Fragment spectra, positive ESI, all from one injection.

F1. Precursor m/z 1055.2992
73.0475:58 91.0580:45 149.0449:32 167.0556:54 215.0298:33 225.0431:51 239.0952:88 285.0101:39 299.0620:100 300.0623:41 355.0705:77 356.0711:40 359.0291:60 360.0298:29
Unknown. Retention 4.4 min.

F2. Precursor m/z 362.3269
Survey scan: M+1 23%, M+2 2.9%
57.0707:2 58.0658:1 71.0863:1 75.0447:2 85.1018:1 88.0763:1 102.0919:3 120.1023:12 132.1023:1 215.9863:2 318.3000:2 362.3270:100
The ion is C20H44NO4+. Class: Organonitrogen compounds. Retention 4.3 min.
Fragment ions: 362.3270 precursor; 132.1023 C6H14NO2+; 120.1023 C5H14NO2+; 102.0919 C5H12NO+; 88.0763 C4H10NO+; 85.1018 C6H13+; 75.0447 C3H7O2+; 71.0863 C5H11+; 58.0658 C3H8N+; 57.0707 C4H9+

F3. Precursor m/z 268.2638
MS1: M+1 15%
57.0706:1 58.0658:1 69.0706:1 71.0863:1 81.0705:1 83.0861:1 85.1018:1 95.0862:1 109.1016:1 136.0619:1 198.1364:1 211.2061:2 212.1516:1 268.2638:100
The ion is C17H34NO+. Retention 4.3 min.
Fragment ions: 268.2638 precursor; 211.2061 C14H27O+ (C3H7N lost); 109.1016 C8H13+ (C9H21NO lost); 95.0862 C7H11+ (C10H23NO lost); 85.1018 C6H13+ (C11H21NO lost); 83.0861 C6H11+ (C11H23NO lost); 81.0705 C6H9+ (C11H25NO lost); 71.0863 C5H11+ (C12H23NO lost); 69.0706 C5H9+ (C12H25NO lost); 58.0658 C3H8N+; 57.0706 C4H9+

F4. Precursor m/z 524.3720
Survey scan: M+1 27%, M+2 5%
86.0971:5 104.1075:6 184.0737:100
lysophosphatidylcholine; LPC 18:0; C26H54NO7P; [M+H]+. Retention 4.3 min.
Fragment ions: 184.0737 C5H15NO4P+; 104.1075 C5H14NO+; 86.0971 C5H12N+

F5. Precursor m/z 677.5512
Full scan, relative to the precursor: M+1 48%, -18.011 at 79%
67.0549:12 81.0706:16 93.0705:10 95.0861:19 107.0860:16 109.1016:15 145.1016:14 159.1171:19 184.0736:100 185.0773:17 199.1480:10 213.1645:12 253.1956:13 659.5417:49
Ion C45H73O4+; neutral C45H72O4, RDBE 10; structure open. Retention 4.3 min.
Fragment ions: 659.5417 C45H71O3+ (H2O lost); 253.1956 C19H25+; 213.1645 C16H21+; 199.1480 C15H19+; 184.0736 C9H12O4+•; 159.1171 C12H15+; 145.1016 C11H13+; 109.1016 C8H13+; 107.0860 C8H11+; 95.0861 C7H11+; 93.0705 C7H9+; 81.0706 C6H9+; 67.0549 C5H7+

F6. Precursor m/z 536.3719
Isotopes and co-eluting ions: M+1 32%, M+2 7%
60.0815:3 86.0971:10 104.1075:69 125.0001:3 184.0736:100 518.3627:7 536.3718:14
Lipid: LPC 19:1 (C27H54NO7P, [M+H]+). Retention 4.3 min.
Fragment ions: 536.3718 precursor; 518.3627 C27H53NO6P+ (H2O lost); 184.0736 C5H15NO4P+; 104.1075 C5H14NO+; 86.0971 C5H12N+

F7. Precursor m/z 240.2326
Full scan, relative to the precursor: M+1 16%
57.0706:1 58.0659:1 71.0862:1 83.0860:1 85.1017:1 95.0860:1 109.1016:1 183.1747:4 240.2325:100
The ion is C15H30NO+. Retention 4.4 min.
Fragment ions: 240.2325 precursor; 183.1747 C12H23O+ (C3H7N lost); 109.1016 C8H13+ (C7H17NO lost); 95.0860 C7H11+ (C8H19NO lost); 85.1017 C6H13+ (C9H17NO lost); 83.0860 C6H11+ (C9H19NO lost); 71.0862 C5H11+ (C10H19NO lost); 58.0659 C3H8N+ (C12H22O lost); 57.0706 C4H9+ (C11H21NO lost)

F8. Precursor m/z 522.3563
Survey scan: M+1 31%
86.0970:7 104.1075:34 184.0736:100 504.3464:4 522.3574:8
LPC 18:1, C26H52NO7P, [M+H]+; lysophosphatidylcholine by its class-specific fragments. Retention 4.3 min.
Fragment ions: 522.3574 precursor; 504.3464 C26H51NO6P+ (H2O lost); 184.0736 C5H15NO4P+; 104.1075 C5H14NO+; 86.0970 C5H12N+

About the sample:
Organism or sample type: Danio rerio
Mass spectrometer: Thermo Q Exactive HF-X Orbitrap
Preparation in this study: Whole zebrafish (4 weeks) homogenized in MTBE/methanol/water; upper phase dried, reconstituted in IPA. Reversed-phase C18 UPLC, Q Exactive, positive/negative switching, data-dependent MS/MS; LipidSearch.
Genotype: wild type
Material: muscle
Method: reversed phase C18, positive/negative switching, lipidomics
Time: 4 weeks
Sample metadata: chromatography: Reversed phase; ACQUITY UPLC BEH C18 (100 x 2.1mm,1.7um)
Project: Lipidomics of Tango2 Deficient and Wildtype Zebrafish Muscle Tissue
